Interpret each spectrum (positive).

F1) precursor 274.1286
Big peaks: 138.0550 [C7H8NO2+]; 154.0864 [C8H12NO2+]; 196.0969 [C10H14NO3+ (loss of C2H6O3)]; 224.0918 [C11H14NO4+ (loss of CH6O2)]; 242.1023 [C11H16NO5+ (loss of CH4O)]. Mid-size peaks: 87.0447 [C4H7O2+]; 110.0602 [C6H8NO+]; 126.0910 [C7H12NO+]; 150.0913 [C9H12NO+]; 178.0869 [C10H12NO2+ (loss of C2H8O4)]; 200.0922 [C9H14NO4+ (loss of C3H6O2)]; 206.0808 [C11H12NO3+ (loss of CH8O3)]. Small peaks: 90.0800; 98.0602 [C5H8NO+]; 182.0804; 214.1078; 228.1210; 274.1292 [C12H20NO6+ precursor].
-> C12H20NO6+; most likely C12H19NO6 as [M+H]+. No structure assigned. Observed at 80 s.

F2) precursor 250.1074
Big peaks: 152.1072 [C9H14NO+ (loss of C4H2O3)]; 250.1070 [C13H16NO4+ precursor]. Mid-size peaks: 135.9566; 144.9196; 176.1075 [C11H14NO+ (loss of C2H2O3)]; 178.0865 [C10H12NO2+ (loss of C3H4O2)]; 180.1023 [C10H14NO2+ (loss of C3H2O2)]; 204.1021 [C12H14NO2+ (loss of CH2O2)]; 222.1130 [C12H16NO3+ (loss of CO)]. Small peaks: 102.9622; 112.0187.
-> The ion is C13H16NO4+. Observed at 67 s.

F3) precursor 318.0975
Big peaks: 178.0864 [C10H12NO2+]; 188.1071 [C12H14NO+]; 206.1176; 228.0654 [C13H10NO3+ (loss of C3H6O3)]; 246.0763 [C13H12NO4+ (loss of C3H4O2)]; 256.0969 [C15H14NO3+ (loss of CH2O3)]; 272.0917 [C15H14NO4+ (loss of CH2O2)]; 274.1073 [C15H16NO4+ (loss of CO2)]; 290.1024 [C15H16NO5+ (loss of CO)]; 318.0973 [C16H16NO6+ precursor]. Mid-size peaks: 150.0916 [C9H12NO+]; 151.0993; 164.1073; 179.0942 [C10H13NO2+•]; 180.1021; 200.1069 [C13H14NO+]; 228.1019 [C14H14NO2+ (loss of C2H2O4)]; 292.1184.
-> The ion is C16H16NO6+. Observed at 89 s.

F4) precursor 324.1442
Big peaks: 164.1071 [C10H14NO+]; 234.1124 [C13H16NO3+ (loss of C3H6O3)]; 262.1438 [C15H20NO3+ (loss of CH2O3)]. Mid-size peaks: 188.1072 [C12H14NO+]; 190.1225 [C12H16NO+]; 216.1019 [C13H14NO2+]; 233.1046; 280.1544 [C15H22NO4+ (loss of CO2)]; 324.1440 [C16H22NO6+ precursor]. Small peaks: 192.1023; 206.1175 [C12H16NO2+]; 252.1228.
-> Best ion formula, uncertain: C16H22NO6+. Observed at 46 s.

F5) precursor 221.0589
Big peaks: 186.0901 [C10H10N4+•]; 221.0590 [C10H10ClN4+ precursor]. Mid-size peaks: 108.0686 [C6H8N2+•]; 185.0823 [C10H9N4+ (loss of HCl)]. Small peaks: 107.0608; 169.0637.
-> C10H10ClN4+; most likely C10H9ClN4 as [M+H]+. No structure assigned. Observed at 120 s.
Ranked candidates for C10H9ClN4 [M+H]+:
  4-N-(6-chloropyridazin-3-yl)benzene-1,4-diamine, Nc1ccc(Nc2ccc(Cl)nn2)cc1, p=17%
  4-N-(5-chloropyrimidin-2-yl)benzene-1,4-diamine, Nc1ccc(Nc2ncc(Cl)cn2)cc1, p=4%
  Nc1ccc(Nc2nccc(Cl)n2)cc1 (in silico), p=3%
  something else, p=76%

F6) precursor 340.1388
Big peaks: 250.1074 [C13H16NO4+ (loss of C3H6O3)]; 276.0868 [C14H14NO5+ (loss of C2H8O2)]. Mid-size peaks: 58.0658 [C3H8N+]; 152.1072 [C9H14NO+]; 162.0921 [C10H12NO+]; 180.1020 [C10H14NO2+]; 204.1017 [C12H14NO2+]; 208.0967 [C11H14NO3+]; 232.0970 [C13H14NO3+]; 278.1386 [C15H20NO4+ (loss of CH2O3)]; 294.0968 [C14H16NO6+ (loss of C2H6O)]; 296.1497 [C15H22NO5+ (loss of CO2)]; 304.1174; 322.1283 [C16H20NO6+ (loss of H2O)]; 340.1396 [C16H22NO7+ precursor]. Small peaks: 178.0861; 190.0858; 261.0905.
-> Best ion formula, uncertain: C16H22NO7+. Observed at 106 s.

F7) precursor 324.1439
Big peaks: 176.1071 [C11H14NO+]; 222.1125 [C12H16NO3+]; 292.1181 [C15H18NO5+ (loss of CH4O)]; 324.1444 [C16H22NO6+ precursor]. Mid-size peaks: 175.0969 [C8H15O4+]; 194.0811 [C10H12NO3+]; 204.1016 [C12H14NO2+]; 212.1059; 218.1175 [C13H16NO2+]; 228.1016 [C14H14NO2+ (loss of C2H8O4)]; 232.0955; 246.1139; 256.0970 [C15H14NO3+ (loss of CH8O3)]; 274.1070 [C15H16NO4+ (loss of CH6O2)]; 303.3299; 306.1334 [C16H20NO5+ (loss of H2O)]. Small peaks: 126.9740.
-> The ion is C16H22NO6+. Observed at 104 s.

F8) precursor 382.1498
Big peaks: 176.1070 [C11H14NO+]; 204.1020 [C12H14NO2+]; 222.1125 [C12H16NO3+]; 292.1179 [C15H18NO5+ (loss of C3H6O3)]; 338.1597 [C17H24NO6+ (loss of CO2)]. Mid-size peaks: 188.1073 [C12H14NO+]; 194.0813 [C10H12NO3+]; 212.1070 [C14H14NO+]; 218.1177 [C13H16NO2+]; 228.1018 [C14H14NO2+]; 232.0969 [C13H14NO3+]; 246.1125 [C14H16NO3+]; 250.1075 [C13H16NO4+]; 256.0969 [C15H14NO3+]; 274.1074 [C15H16NO4+]; 320.1494 [C17H22NO5+ (loss of CH2O3)]; 364.1389 [C18H22NO7+ (loss of H2O)]; 382.1497 [C18H24NO8+ precursor].
-> C18H24NO8+; most likely C18H23NO8 as [M+H]+. No structure assigned. Observed at 125 s.

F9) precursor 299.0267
Big peaks: 120.0446 [C7H6NO+]; 136.0394 [C7H6NO2+]; 148.0506 [C7H6N3O+]; 184.0064 [C7H6NO3S+]. Mid-size peaks: 65.0392 [C5H5+]; 93.0340 [C6H5O+]; 108.0446 [C6H6NO+]; 116.0279 [C3H6N3S+]; 138.0550 [C7H8NO2+]; 299.0271 [C10H11N4O3S2+ precursor]. Small peaks: 68.0499 [C4H6N+]; 149.9403; 220.8883.
-> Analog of sulfamethizole (Cc1nnc(NS(=O)(=O)c2ccc(N)cc2)s1); mass difference +27.9949, +CO. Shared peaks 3, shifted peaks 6. Likely C10H10N4O3S2, observed as [M+H]+. Treat the relationship as a lead only. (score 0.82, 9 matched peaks). Observed at 111 s.

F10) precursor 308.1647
Big peaks: 72.0814 [C4H10N+]; 235.0753 [C16H11O2+ (loss of C4H11N)]; 308.1645 [C20H22NO2+ precursor]. Mid-size peaks: 58.0658 [C3H8N+]; 159.9689; 237.0905 [C16H13O2+ (loss of C4H9N)]; 263.1060. Small peaks: 73.0892.
-> The ion is C20H22NO2+. Observed at 124 s.

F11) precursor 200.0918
Big peaks: 98.0605 [C5H8NO+]; 126.0915 [C7H12NO+ (loss of C2H2O3)]; 154.0863 [C8H12NO2+ (loss of CH2O2)]. Mid-size peaks: 74.0970; 86.0604 [C4H8NO+]; 87.0446 [C4H7O2+]; 200.0909 [C9H14NO4+ precursor]. Small peaks: 69.0342; 70.0657; 75.1003; 100.0764; 114.0551 [C5H8NO2+ (loss of C4H6O2)]; 146.9612; 156.0108; 172.0056; 174.0214; 194.9432.
-> C9H14NO4+; most likely C9H13NO4 as [M+H]+. No structure assigned. Observed at 37 s.
Ranked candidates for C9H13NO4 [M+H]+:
  4-(2,6-dioxopiperidin-1-yl)butanoic acid, O=C(O)CCCN1C(=O)CCCC1=O, p=12%
  something else, p=88%

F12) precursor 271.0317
Big peaks: 108.0447 [C6H6NO+]; 156.0114 [C6H6NO2S+ (piece *S(=O)(=O)c1ccc(N)cc1)]. Mid-size peaks: 68.0501 [C4H6N+]; 92.0500 [C6H6N+ (piece *c1ccc(N)cc1)]; 116.0280 [C3H6N3S+]. Small peaks: 65.0393 [C5H5+]; 110.0604 [C6H8NO+]; 271.0317 [C9H11N4O2S2+ precursor].
-> C9H10N4O2S2, seen as [M+H]+. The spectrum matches sulfamethizole, Cc1nnc(NS(=O)(=O)c2ccc(N)cc2)s1 (MSI level 2). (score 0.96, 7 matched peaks). Observed at 100 s.

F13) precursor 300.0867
Big peaks: 212.1071 [C14H14NO+ (loss of C2O4)]; 238.0863 [C15H12NO2+ (loss of CH2O3)]; 282.0760 [C16H12NO4+ (loss of H2O)]; 300.0871 [C16H14NO5+ precursor]. Mid-size peaks: 210.0553 [C13H8NO2+ (loss of C3H6O3)]; 210.0907 [C14H12NO+ (loss of C2H2O4)]; 256.0969 [C15H14NO3+ (loss of CO2)]. Small peaks: 182.0598; 238.1073.
-> C16H14NO5+; most likely C16H13NO5 as [M+H]+. No structure assigned. Observed at 50 s.

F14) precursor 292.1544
Big peaks: 74.0971 [C4H12N+]; 228.1020 [C14H14NO2+ (loss of C2H8O2)]; 292.1543 [C16H22NO4+ precursor]. Mid-size peaks: 200.1071 [C13H14NO+ (loss of C3H8O3)]; 218.1179 [C13H16NO2+ (loss of C3H6O2)]; 246.1129 [C14H16NO3+ (loss of C2H6O)]; 264.1230 [C14H18NO4+ (loss of C2H4)]; 274.1443 [C16H20NO3+ (loss of H2O)]. Small peaks: 73.0368; 89.0021; 125.9072; 137.1629; 162.0904; 189.1149; 261.1354.
-> C16H22NO4+; most likely C16H21NO4 as [M+H]+. No structure assigned. Observed at 127 s.

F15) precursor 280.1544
Big peaks: 164.1071 [C10H14NO+]; 234.1125 [C13H16NO3+ (loss of C2H6O)]; 262.1438 [C15H20NO3+ (loss of H2O)]; 280.1544 [C15H22NO4+ precursor]. Small peaks: 174.0913; 190.1228; 192.1026; 216.1027.
-> The ion is C15H22NO4+. Observed at 68 s.

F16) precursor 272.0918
Big peaks: 198.0910 [C13H12NO+ (loss of C2H2O3)]; 200.1071 [C13H14NO+ (loss of C2O3)]; 226.0862 [C14H12NO2+ (loss of CH2O2)]; 228.1020 [C14H14NO2+ (loss of CO2)]; 244.0966 [C14H14NO3+ (loss of CO)]; 272.0911 [C15H14NO4+ precursor]. Mid-size peaks: 144.0806 [C10H10N+]; 148.0751 [C9H10NO+]; 160.1115; 172.0752 [C11H10NO+]; 172.1122 [C12H14N+ (loss of C3O4)]; 176.1064; 188.1069 [C12H14NO+ (loss of C3O3)]; 202.0859 [C12H12NO2+ (loss of C3H2O2)]; 204.1021; 216.1021 [C13H14NO2+ (loss of C2O2)]; 218.7957. Small peaks: 244.0622.
-> The ion is C15H14NO4+. Observed at 89 s.

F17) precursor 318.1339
Big peaks: 163.0993 [C10H13NO+•]; 272.0917 [C15H14NO4+ (loss of C2H6O)]; 290.1024 [C15H16NO5+ (loss of C2H4)]; 318.1336 [C17H20NO5+ precursor]. Mid-size peaks: 200.1068 [C13H14NO+]; 228.1021 [C14H14NO2+ (loss of C3H6O3)]; 244.0606 [C13H10NO4+ (loss of C4H10O)]; 244.0959; 262.1073 [C14H16NO4+ (loss of C3H4O)]. Small peaks: 74.0968; 188.0691; 216.1021; 254.0807 [C15H12NO3+ (loss of C2H8O2)]; 262.0713 [C13H12NO5+ (loss of C4H8)]; 272.1260; 283.3153; 290.1364; 303.3344.
-> C17H20NO5+; most likely C17H19NO5 as [M+H]+. No structure assigned. Observed at 50 s.

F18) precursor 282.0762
Big peaks: 238.0863 [C15H12NO2+ (loss of CO2)]; 282.0761 [C16H12NO4+ precursor]. Mid-size peaks: 210.0553 [C13H8NO2+ (loss of C3H4O2)]; 210.0908 [C14H12NO+ (loss of C2O3)]. Small peaks: 182.0600 [C12H8NO+].
-> C16H12NO4+; most likely C16H11NO4 as [M+H]+. No structure assigned. Observed at 33 s.

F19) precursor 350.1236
Big peaks: 74.0971 [C4H12N+]; 132.0555; 178.0866 [C10H12NO2+]; 188.1072 [C12H14NO+]; 228.0653 [C13H10NO3+]; 246.0759 [C13H12NO4+]; 256.0971 [C15H14NO3+ (loss of C2H6O4)]; 274.1077 [C15H16NO4+ (loss of C2H4O3)]; 318.0970 [C16H16NO6+ (loss of CH4O)]. Mid-size peaks: 96.0792; 180.1019 [C10H14NO2+]; 206.1183 [C12H16NO2+]; 228.1013; 272.0932 [C15H14NO4+ (loss of C2H6O3)]; 300.0840; 332.1129 [C17H18NO6+ (loss of H2O)]; 336.1076 [C16H18NO7+ (loss of CH2)]; 350.1243 [C17H20NO7+ precursor].
-> C17H20NO7+; most likely C17H19NO7 as [M+H]+. No structure assigned. Observed at 67 s.

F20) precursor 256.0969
Big peaks: 212.1070 [C14H14NO+ (loss of CO2)]; 238.0863 [C15H12NO2+ (loss of H2O)]. Mid-size peaks: 256.0966 [C15H14NO3+ precursor]. Small peaks: 74.0968; 184.0758; 210.0549.
-> C15H14NO3+; most likely C15H13NO3 as [M+H]+. No structure assigned. Observed at 74 s.

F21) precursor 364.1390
Big peaks: 188.1071 [C12H14NO+]; 228.0653 [C13H10NO3+]; 256.0969 [C15H14NO3+]; 274.1075 [C15H16NO4+ (loss of C3H6O3)]; 318.0973 [C16H16NO6+ (loss of C2H6O)]; 336.1079 [C16H18NO7+ (loss of C2H4)]. Mid-size peaks: 151.0996; 164.1073 [C10H14NO+]; 178.0864 [C10H12NO2+]; 180.1017 [C10H14NO2+]; 206.1177 [C12H16NO2+]; 212.1070 [C14H14NO+]; 228.1019 [C14H14NO2+]; 246.0759 [C13H12NO4+]; 272.0918 [C15H14NO4+ (loss of C3H8O3)]; 292.1189 [C15H18NO5+ (loss of C3H4O2)]; 300.0884. Small peaks: 150.0915 [C9H12NO+].
-> The ion is C18H22NO7+. Observed at 88 s.

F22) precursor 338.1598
Big peaks: 216.1019 [C13H14NO2+]; 262.1437 [C15H20NO3+ (loss of C2H4O3)]. Mid-size peaks: 188.1070 [C12H14NO+]; 189.1147; 234.1123 [C13H16NO3+]; 248.1284 [C14H18NO3+ (loss of C3H6O3)]; 294.1700 [C16H24NO4+ (loss of CO2)]; 338.1608 [C17H24NO6+ precursor]. Small peaks: 101.0602; 160.1122; 190.1228 [C12H16NO+]; 206.1177; 220.1339; 233.1055; 234.1490 [C14H20NO2+].
-> Best ion formula, uncertain: C17H24NO6+. Observed at 71 s.

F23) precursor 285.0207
Big peaks: 108.0447 [C6H6NO+]; 156.0114 [C6H6NO2S+ (piece *S(=O)(=O)c1ccc(N)cc1)]. Mid-size peaks: 68.0501 [C4H6N+]; 92.0500 [C6H6N+ (piece *c1ccc(N)cc1)]; 130.0168 [C4H5ClN3+ (piece *Nc1ccc(Cl)nn1)]; 285.0206 [C10H10ClN4O2S+ precursor]. Small peaks: 65.0392 [C5H5+]; 110.0604 [C6H8NO+].
-> Sulfachloropyridazine, C10H9ClN4O2S, [M+H]+, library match (level 2). SMILES Nc1ccc(S(=O)(=O)Nc2ccc(Cl)nn2)cc1. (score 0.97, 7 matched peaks). Observed at 119 s.

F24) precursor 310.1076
Big peaks: 238.0861 [C15H12NO2+ (loss of C3H4O2)]; 282.0758 [C16H12NO4+ (loss of C2H4)]; 310.1072 [C18H16NO4+ precursor]. Mid-size peaks: 210.0556 [C13H8NO2+]; 210.0909 [C14H12NO+]. Small peaks: 72.1055; 74.0967; 138.0910; 159.9692; 165.0539 [C9H9O3+].
-> Best ion formula, uncertain: C18H16NO4+. Observed at 96 s.

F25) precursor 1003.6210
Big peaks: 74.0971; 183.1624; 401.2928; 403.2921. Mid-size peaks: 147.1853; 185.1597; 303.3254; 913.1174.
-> Not annotated. Observed at 42 s.

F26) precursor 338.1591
Big peaks: 176.1071 [C11H14NO+]; 222.1124 [C12H16NO3+]; 292.1180 [C15H18NO5+ (loss of C2H6O)]; 338.1601 [C17H24NO6+ precursor]. Mid-size peaks: 194.0812 [C10H12NO3+]; 204.1027 [C12H14NO2+]; 212.1071 [C14H14NO+]; 218.1177 [C13H16NO2+]; 228.1021 [C14H14NO2+]; 232.0974 [C13H14NO3+]; 246.1126 [C14H16NO3+ (loss of C3H8O3)]; 250.1073 [C13H16NO4+ (loss of C4H8O2)]; 256.0971 [C15H14NO3+ (loss of C2H10O3)]; 274.1075 [C15H16NO4+ (loss of C2H8O2)]; 320.1497 [C17H22NO5+ (loss of H2O)]. Small peaks: 175.0992; 188.1077 [C12H14NO+]; 192.1022 [C11H14NO2+].
-> The ion is C17H24NO6+. Observed at 125 s.

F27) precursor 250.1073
Big peaks: 152.1071 [C9H14NO+ (loss of C4H2O3)]; 250.1074 [C13H16NO4+ precursor]. Mid-size peaks: 99.0083 [C4H3O3+]; 176.1071 [C11H14NO+ (loss of C2H2O3)]; 178.0865 [C10H12NO2+ (loss of C3H4O2)]; 188.1072 [C12H14NO+ (loss of CH2O3)]; 204.1021 [C12H14NO2+ (loss of CH2O2)]; 222.1129 [C12H16NO3+ (loss of CO)]. Small peaks: 124.0760; 124.1122; 160.1117; 180.1018 [C10H14NO2+ (loss of C3H2O2)]; 194.0816.
-> The ion is C13H16NO4+. Observed at 43 s.

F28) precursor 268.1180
Big peaks: 152.1071 [C9H14NO+]; 204.1021 [C12H14NO2+ (loss of CH2O2 + H2O)]; 250.1074 [C13H16NO4+ (loss of H2O)]. Mid-size peaks: 176.1072 [C11H14NO+ (loss of C2H4O4)]; 178.0862 [C10H12NO2+ (loss of C3H6O3)]; 188.1074 [C12H14NO+ (loss of CH4O4)]; 222.1125 [C12H16NO3+ (loss of CH2O2)]; 268.1179 [C13H18NO5+ precursor]. Small peaks: 99.0081; 180.1019; 220.8843; 244.8854.
-> C13H18NO5+; most likely C13H17NO5 as [M+H]+. No structure assigned. Observed at 43 s.

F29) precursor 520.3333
Big peaks: 89.0602 [C4H9O2+ (piece *CCOCCO)]; 133.0861 [C6H13O3+ (piece *CCOCCOCCO)]. Mid-size peaks: 51.0223 [C4H3+]; 74.0971; 87.0443 [C4H7O2+]; 128.8739; 177.1123 [C8H17O4+ (piece *CCOCCOCCOCCO)]; 223.8071; 261.9697; 336.6653.
-> [M+NH4]+ of C22H46O12: undecaethylene glycol, OCCOCCOCCOCCOCCOCCOCCOCCOCCOCCOCCO. Observed at 105 s.
Ranked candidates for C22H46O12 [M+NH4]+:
  undecaethylene glycol, OCCOCCOCCOCCOCCOCCOCCOCCOCCOCCOCCO, p=93%
  something else, p=7%

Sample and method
Run details: run type: pooled QC
Dataset: ChemProp2-Xenobiotic Metabolism
Tags: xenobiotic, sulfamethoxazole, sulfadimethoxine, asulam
